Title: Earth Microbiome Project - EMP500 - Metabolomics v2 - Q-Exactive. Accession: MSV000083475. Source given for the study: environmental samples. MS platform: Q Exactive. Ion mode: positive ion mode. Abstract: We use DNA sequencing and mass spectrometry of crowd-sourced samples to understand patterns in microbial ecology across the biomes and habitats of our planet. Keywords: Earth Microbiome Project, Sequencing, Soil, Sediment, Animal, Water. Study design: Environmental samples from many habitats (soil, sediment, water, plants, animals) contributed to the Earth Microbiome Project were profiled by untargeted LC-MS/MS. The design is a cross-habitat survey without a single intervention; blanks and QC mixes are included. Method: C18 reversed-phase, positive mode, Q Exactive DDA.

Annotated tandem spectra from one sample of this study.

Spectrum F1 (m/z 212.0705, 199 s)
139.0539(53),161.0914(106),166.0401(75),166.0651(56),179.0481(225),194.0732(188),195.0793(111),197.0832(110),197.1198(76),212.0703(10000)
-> No annotation.

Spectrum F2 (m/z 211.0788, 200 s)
135.0805(778) <C9H11O+>,149.0963(237) <C10H13O+>,151.0213(398) <C8H7OS+>,153.0366(259) <C8H9OS+>,155.0162(750) <C7H7O2S+>,159.0806(327) <C11H11O+>,160.0885(1611) <C11H12O+•>,164.0289(192),165.0369(802) <C9H9OS+>,165.0727(324) <C10H13S+>,167.0526(353) <C9H11OS+>,169.0318(809) <C8H9O2S+>,175.0576(205) <C11H11S+>,178.0448(2663) <C10H10OS+•>,193.0683(2738) <C11H13OS+>,194.0761(1604) <C11H14OS+•>,196.0993(376),211.0784(10000) <C11H15O2S+ precursor>
-> Ion formula C11H15O2S+; adduct and structure open.

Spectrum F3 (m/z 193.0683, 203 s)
134.0185(530),142.0778(879),147.0264(10000) <C9H7S+>,175.0577(3149) <C11H11S+>,193.0683(9204) <C11H13OS+ precursor>
-> Ion formula C11H13OS+; adduct and structure open. Class: Benzothiophenes.

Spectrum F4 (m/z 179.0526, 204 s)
147.0263(847) <C9H7S+>,162.0499(10000) <C10H10S+•>,179.0526(3452) <C10H11OS+ precursor>
-> Ion C10H11OS+, likely [M+H]+ of C10H10OS; structure open.

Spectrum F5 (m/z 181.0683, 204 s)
119.0857(535) <C9H11+>,129.0700(436) <C10H9+>,130.0778(1615) <C10H10+•>,135.0264(335) <C8H7S+>,137.0420(1260) <C8H9S+>,138.0388(375),148.0342(3760) <C9H8S+•>,163.0577(6450) <C10H11S+>,164.0655(1230) <C10H12S+•>,181.0681(10000) <C10H13OS+ precursor>
-> Ion formula C10H13OS+; adduct and structure open.

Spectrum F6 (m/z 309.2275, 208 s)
57.0341(1794) <C3H5O+>,59.0497(10000) <C3H7O+>,117.0910(2750) <C6H13O2+>,121.1379(604),146.9319(738),164.8873(830)
-> Ion C15H33O6+, likely [M+H]+ of C15H32O6; structure open. Class: Organooxygen compounds.
Structure candidates for C15H32O6 [M+H]+, most likely first: 0.28 PPG (5), CC(O)COC(C)COC(C)COC(C)COC(C)CO; 0.08 CC(O)COCC(C)OC(C)COCC(C)OC(C)CO; 0.04 CC(O)COC(C)COCC(C)OCC(C)OCC(C)O; 0.03 OCCCOCCCOCCCOCCCOCCCO; 0.57 none of these

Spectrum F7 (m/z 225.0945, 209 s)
121.0647(341) <C8H9O+>,133.0647(292) <C9H9O+>,149.0962(358) <C10H13O+>,163.1118(318) <C11H15O+>,165.0369(671) <C9H9OS+>,167.0526(413) <C9H11OS+>,169.0317(300) <C8H9O2S+>,173.0961(245) <C12H13O+>,174.1039(770) <C12H14O+•>,175.1118(1142) <C12H15O+>,178.0446(852) <C10H10OS+•>,179.0525(1528) <C10H11OS+>,181.0681(245) <C10H13OS+>,183.0471(386) <C9H11O2S+>,192.0602(1017) <C11H12OS+•>,207.0831(790) <C12H15OS+>,208.0916(1886) <C12H16OS+•>,225.0937(10000) <C12H17O2S+ precursor>
-> Ion formula C12H17O2S+; adduct and structure open.

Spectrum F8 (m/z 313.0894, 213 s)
73.0478(135),99.0440(1335) <C5H7O2+>,127.1205(133),155.0314(3022) <C5H8NaO4+>,159.0652(4182) <C7H11O4+>,181.0471(2632) <C7H10NaO4+>,253.7479(165),263.1068(209),313.0891(10000) <C12H18NaO8+ precursor>
-> Ion C12H18NaO8+, likely [M+Na]+ of C12H18O8; structure open.
Structure candidates for C12H18O8 [M+Na]+, most likely first: 0.17 COC(=O)CCC(=O)OCCOC(=O)CCC(=O)OC; 0.11 2-(2-acetyloxypropanoyloxy)ethyl 2-acetyloxypropanoate, CC(=O)OC(C)C(=O)OCCOC(=O)C(C)OC(C)=O; 0.10 2,3-diacetyloxypropyl 2-acetyloxypropanoate, CC(=O)OCC(COC(=O)C(C)OC(C)=O)OC(C)=O; 0.09 2-(3-acetyloxypropanoyloxy)ethyl 3-acetyloxypropanoate, CC(=O)OCCC(=O)OCCOC(=O)CCOC(C)=O; 0.53 none of these

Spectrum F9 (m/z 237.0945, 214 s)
121.0647(106),145.0646(262) <C10H9O+>,159.0805(1278) <C11H11O+>,161.0961(205) <C11H13O+>,163.0211(153) <C9H7OS+>,175.1120(428) <C12H15O+>,177.0368(1659) <C10H9OS+>,178.0444(241),187.1118(3369) <C13H15O+>,188.1190(131),191.0524(949) <C11H11OS+>,204.0604(165),219.0838(406) <C13H15OS+>,220.0915(353) <C13H16OS+•>,237.0943(10000) <C13H17O2S+ precursor>
-> Ion formula probably C13H17O2S+.

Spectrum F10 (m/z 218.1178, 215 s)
160.0757(124) <C10H10NO+>,176.0706(106) <C10H10NO2+>,189.0786(120) <C11H11NO2+•>,190.0860(78) <C11H12NO2+>,200.1071(803) <C13H14NO+>,203.0936(129) <C12H13NO2+•>,218.1175(10000) <C13H16NO2+ precursor>
-> Ion C13H16NO2+, likely [M+H]+ of C13H15NO2; structure open.

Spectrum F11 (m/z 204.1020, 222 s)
158.0599(108) <C10H8NO+>,159.0808(65) <C11H11O+>,175.0623(77) <C10H9NO2+•>,186.0913(356) <C12H12NO+>,189.0779(71) <C11H11NO2+•>,204.1019(10000) <C12H14NO2+ precursor>
-> Ion C12H14NO2+, likely [M+H]+ of C12H13NO2; structure open.

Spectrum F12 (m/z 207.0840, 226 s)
115.0543(136),129.0699(969) <C10H9+>,145.1012(143),147.0264(3416) <C9H7S+>,148.0342(322),156.0935(338),157.1013(1038) <C12H13+>,161.0420(3728) <C10H9S+>,165.0369(255) <C9H9OS+>,179.0522(254) <C10H11OS+>,189.0733(1255) <C12H13S+>,190.0811(134),207.0839(10000) <C12H15OS+ precursor>
-> Ion formula C12H15OS+; adduct and structure open.

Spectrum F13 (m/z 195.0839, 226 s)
111.0264(165) <C6H7S+>,125.0420(211) <C7H9S+>,133.1011(194) <C10H13+>,135.0262(609) <C8H7S+>,137.0419(167) <C8H9S+>,139.0213(164) <C7H7OS+>,143.0856(155) <C11H11+>,144.0934(941) <C11H12+•>,145.1011(132) <C11H13+>,148.0339(176),149.0420(1538) <C9H9S+>,151.0577(366) <C9H11S+>,153.0369(392) <C8H9OS+>,162.0498(2527) <C10H10S+•>,163.0575(385) <C10H11S+>,177.0733(2764) <C11H13S+>,178.0811(1674) <C11H14S+•>,195.0838(10000) <C11H15OS+ precursor>
-> Ion formula C11H15OS+; adduct and structure open.

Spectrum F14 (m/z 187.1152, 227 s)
57.0704(134) <C4H9+>,62.9904(470) <CH3OS+>,67.0546(208) <C5H7+>,69.0702(624) <C5H9+>,77.0058(917) <C2H5OS+>,81.0701(2186) <C6H9+>,83.0857(175) <C6H11+>,91.0213(351) <C3H7OS+>,93.0700(110) <C7H9+>,95.0856(1699) <C7H11+>,97.1014(91) <C7H13+>,105.0370(140) <C4H9OS+>,107.0856(76),111.1169(440) <C8H15+>,125.1326(209) <C9H17+>,135.1167(113) <C10H15+>,137.1326(2277) <C10H17+>,187.1151(10000) <C10H19OS+ precursor>
-> Ion formula C10H19OS+; adduct and structure open.

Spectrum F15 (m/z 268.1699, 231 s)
121.0647(109) <C8H9O+>,148.0752(79) <C9H10NO+>,160.0753(184) <C10H10NO+>,160.1126(79) <C11H14N+>,174.0916(256) <C11H12NO+>,225.1141(103) <C15H15NO+•>,239.1301(71) <C16H17NO+•>,250.0871(118),250.1216(117),253.1079(94),253.1489(70),268.1696(10000) <C18H22NO+ precursor>
-> Ion formula C18H22NO+; adduct and structure open.
Structure candidates for C18H21NO [M+H]+, most likely first: 0.12 MBBA, CCCCc1ccc(N=Cc2ccc(OC)cc2)cc1; 0.88 none of these

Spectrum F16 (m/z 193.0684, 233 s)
161.0421(2104) <C10H9S+>,165.0369(399),176.0656(10000) <C11H12S+•>,193.0683(3782) <C11H13OS+ precursor>
-> Ion formula C11H13OS+; adduct and structure open.

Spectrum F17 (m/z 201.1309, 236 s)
57.0704(151),69.0702(193) <C5H9+>,77.0058(532) <C2H5OS+>,81.0701(1421) <C6H9+>,95.0856(2700) <C7H11+>,109.1012(449) <C8H13+>,125.1325(210) <C9H17+>,151.1482(4331) <C11H19+>,201.1307(10000) <C11H21OS+ precursor>
-> Ion formula C11H21OS+; adduct and structure open.

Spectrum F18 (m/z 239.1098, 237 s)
69.0703(373) <C5H9+>,107.0492(312) <C7H7O+>,121.0648(4475) <C8H9O+>,135.0805(561) <C9H11O+>,147.0805(1339) <C10H11O+>,165.0369(944) <C9H9OS+>,179.0527(3052) <C10H11OS+>,183.0475(1927) <C9H11O2S+>,187.1120(640) <C13H15O+>,188.1195(533) <C13H16O+•>,189.1274(3367) <C13H17O+>,192.0601(610) <C11H12OS+•>,193.0681(915) <C11H13OS+>,197.0629(512) <C10H13O2S+>,210.0676(314),221.0976(295),222.1072(508) <C13H18OS+•>,239.1091(10000) <C13H19O2S+ precursor>
-> Ion formula C13H19O2S+; adduct and structure open. Another ion of the same compound would help confirm this.

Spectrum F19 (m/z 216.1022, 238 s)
157.0266(87),174.0549(150) <C10H8NO2+>,198.0913(295) <C13H12NO+>,198.1352(70),216.1022(10000) <C13H14NO2+ precursor>
-> Ion C13H14NO2+, likely [M+H]+ of C13H13NO2; structure open.
Structure candidates for C13H13NO2 [M+H]+, most likely first: 0.20 2-(propylamino)naphthalene-1,4-dione, CCCNC1=CC(=O)c2ccccc2C1=O; 0.80 none of these

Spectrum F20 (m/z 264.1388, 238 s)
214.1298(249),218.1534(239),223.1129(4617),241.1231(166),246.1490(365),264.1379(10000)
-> Not annotated.
